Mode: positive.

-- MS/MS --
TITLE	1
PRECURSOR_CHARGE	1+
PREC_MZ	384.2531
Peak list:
• m/z: 384.2540 Int.: 527 C24H34NO3+ precursor
• m/z: 311.1638 Int.: 82 C20H23O3+ loss of C4H11N
• m/z: 283.1687 Int.: 134 C19H23O2+
• m/z: 194.9049 Int.: 83
• m/z: 187.0755 Int.: 115 C12H11O2+
• m/z: 175.0766 Int.: 96
• m/z: 161.0593 Int.: 68 C10H9O2+
• m/z: 135.0440 Int.: 999 C8H7O2+
• m/z: 131.0494 Int.: 119 C9H7O+
• m/z: 123.0439 Int.: 78 C7H7O2+
• m/z: 86.0969 Int.: 371 C5H12N+
• m/z: 81.0700 Int.: 74
• m/z: 67.0547 Int.: 100 C5H7+
• m/z: 57.0704 Int.: 100 C4H9+
Result: guineensine, C24H33NO3, [M+H]+, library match (level 2). SMILES CC(C)CNC(=O)C=CC=CCCCCCCC=Cc1ccc2c(c1)OCO2 The spectrum does not place double bonds or branches. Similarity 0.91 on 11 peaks. RT 366 s.

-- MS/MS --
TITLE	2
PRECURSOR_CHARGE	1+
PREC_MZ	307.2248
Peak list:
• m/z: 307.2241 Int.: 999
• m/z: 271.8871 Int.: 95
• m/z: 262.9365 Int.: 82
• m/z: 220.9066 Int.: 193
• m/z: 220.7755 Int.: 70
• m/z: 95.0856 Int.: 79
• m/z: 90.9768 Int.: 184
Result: No confident match or formula. RT 371 s.

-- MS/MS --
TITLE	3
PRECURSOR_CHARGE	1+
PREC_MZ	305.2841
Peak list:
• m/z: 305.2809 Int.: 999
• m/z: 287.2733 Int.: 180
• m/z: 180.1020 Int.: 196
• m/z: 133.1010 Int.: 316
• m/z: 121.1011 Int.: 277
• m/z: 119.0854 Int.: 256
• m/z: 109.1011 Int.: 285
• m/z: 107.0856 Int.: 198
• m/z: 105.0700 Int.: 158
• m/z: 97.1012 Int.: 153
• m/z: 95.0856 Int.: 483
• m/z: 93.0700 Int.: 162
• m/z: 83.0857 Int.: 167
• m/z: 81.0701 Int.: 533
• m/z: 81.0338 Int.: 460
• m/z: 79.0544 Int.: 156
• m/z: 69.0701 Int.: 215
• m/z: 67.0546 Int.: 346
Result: Unassigned. RT 379 s.

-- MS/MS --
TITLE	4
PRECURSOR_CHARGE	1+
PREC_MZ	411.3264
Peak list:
• m/z: 411.3252 Int.: 459 C28H43O2+ precursor
• m/z: 393.3149 Int.: 234 C28H41O+ loss of H2O
• m/z: 386.8163 Int.: 78
• m/z: 369.8067 Int.: 96
• m/z: 285.2255 Int.: 93
• m/z: 282.8981 Int.: 76
• m/z: 213.1268 Int.: 95 C15H17O+
• m/z: 191.1067 Int.: 999 C12H15O2+
• m/z: 175.1120 Int.: 171 C12H15O+
• m/z: 173.0962 Int.: 696 C12H13O+
• m/z: 152.0403 Int.: 84
• m/z: 125.8526 Int.: 72
• m/z: 109.1012 Int.: 101 C8H13+
• m/z: 81.0702 Int.: 81 C6H9+
• m/z: 69.0703 Int.: 435 C5H9+
• m/z: 57.0706 Int.: 72 C4H9+
Result: The ion is C28H43O2+. Estimated probability 1.00. RT 411 s.

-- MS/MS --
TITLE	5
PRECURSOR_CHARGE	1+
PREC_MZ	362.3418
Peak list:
• m/z: 362.3419 Int.: 999 C24H44NO+ precursor
• m/z: 273.2128 Int.: 50
• m/z: 158.9641 Int.: 61
• m/z: 141.1037 Int.: 44
• m/z: 135.1805 Int.: 47
• m/z: 133.0521 Int.: 42
• m/z: 132.9949 Int.: 48
• m/z: 109.1018 Int.: 96 C8H13+
• m/z: 95.0855 Int.: 84 C7H11+
• m/z: 90.9770 Int.: 90
• m/z: 81.0702 Int.: 111 C6H9+
• m/z: 69.0702 Int.: 43 C5H9+
• m/z: 57.0704 Int.: 103 C4H9+
• m/z: 55.0549 Int.: 37 C4H7+
• m/z: 55.0184 Int.: 41 C3H3O+
Result: The ion is C24H44NO+. Estimated probability 0.98. RT 436 s.

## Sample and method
Organism: Homo sapiens
MS platform: Q Exactive
This injection: material: feces; clinical group: rheumatoid arthritis; treatment: Rox diet; time: 14 days before diet
Project: Pilot Data - Human Rheumatoid arthritis
MassIVE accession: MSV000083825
